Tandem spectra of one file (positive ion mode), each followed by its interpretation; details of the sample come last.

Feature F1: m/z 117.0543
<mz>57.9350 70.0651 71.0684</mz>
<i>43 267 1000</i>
Unassigned. RT = 1.9 min

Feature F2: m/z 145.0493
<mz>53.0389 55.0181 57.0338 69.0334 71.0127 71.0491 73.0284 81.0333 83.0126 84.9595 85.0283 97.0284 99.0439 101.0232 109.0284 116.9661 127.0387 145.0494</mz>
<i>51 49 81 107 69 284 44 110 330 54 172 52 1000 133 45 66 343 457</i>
Assigned ions: 127.0387 C6H7O3+, 99.0439 C5H7O2+, 71.0491 C4H7O+. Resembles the [M+H-H2O]+ spectrum of Monomethyl glutaric acid (COC(=O)CCCC(=O)O, m/z 129.0546); the precursor differs by +O. Ion formula C6H9O4+. The scaffold is a hypothesis. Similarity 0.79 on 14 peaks. RT = 1.8 min

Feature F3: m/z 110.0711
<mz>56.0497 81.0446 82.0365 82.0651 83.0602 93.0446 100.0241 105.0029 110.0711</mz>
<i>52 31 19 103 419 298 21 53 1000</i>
Peaks explained: 93.0446 C5H5N2+, 83.0602 C4H7N2+, 56.0497 C3H6N+. Composition C5H8N3+; not identified further. (p = 1.00). RT = 1.9 min

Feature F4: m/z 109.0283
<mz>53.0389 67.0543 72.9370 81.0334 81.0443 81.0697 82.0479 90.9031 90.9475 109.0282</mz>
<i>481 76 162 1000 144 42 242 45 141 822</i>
Fragment formulas: 81.0334 C5H5O+, 53.0389 C4H5+. Composition C6H5O2+; not identified further. (p = 1.00). RT = 2.0 min.
Possible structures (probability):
- 1,4-benzoquinone, O=C1C=CC(=O)C=C1 as [M+H]+ 27%
- 5-Hydroxymethyl-2-furancarboxaldehyde, O=Cc1ccc(CO)o1 as [M+H-H2O]+ 10%
- 1,2-Benzoquinone, O=C1C=CC=CC1=O as [M+H]+ 6%
- none of these 57%

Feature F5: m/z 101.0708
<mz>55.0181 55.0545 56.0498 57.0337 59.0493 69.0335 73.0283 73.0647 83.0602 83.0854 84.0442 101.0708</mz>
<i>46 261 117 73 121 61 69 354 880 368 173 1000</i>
Peaks explained: 84.0442 C4H6NO+, 83.0602 C4H7N2+, 59.0493 C3H7O+. Composition C4H9N2O+; not identified further. (p = 1.00). RT = 1.8 min

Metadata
Organism: Homo sapiens
Preparation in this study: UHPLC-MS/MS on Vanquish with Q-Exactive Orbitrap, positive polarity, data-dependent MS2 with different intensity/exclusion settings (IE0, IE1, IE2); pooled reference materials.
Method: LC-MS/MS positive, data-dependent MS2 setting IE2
Material: serum (reference material SRM 971)
Data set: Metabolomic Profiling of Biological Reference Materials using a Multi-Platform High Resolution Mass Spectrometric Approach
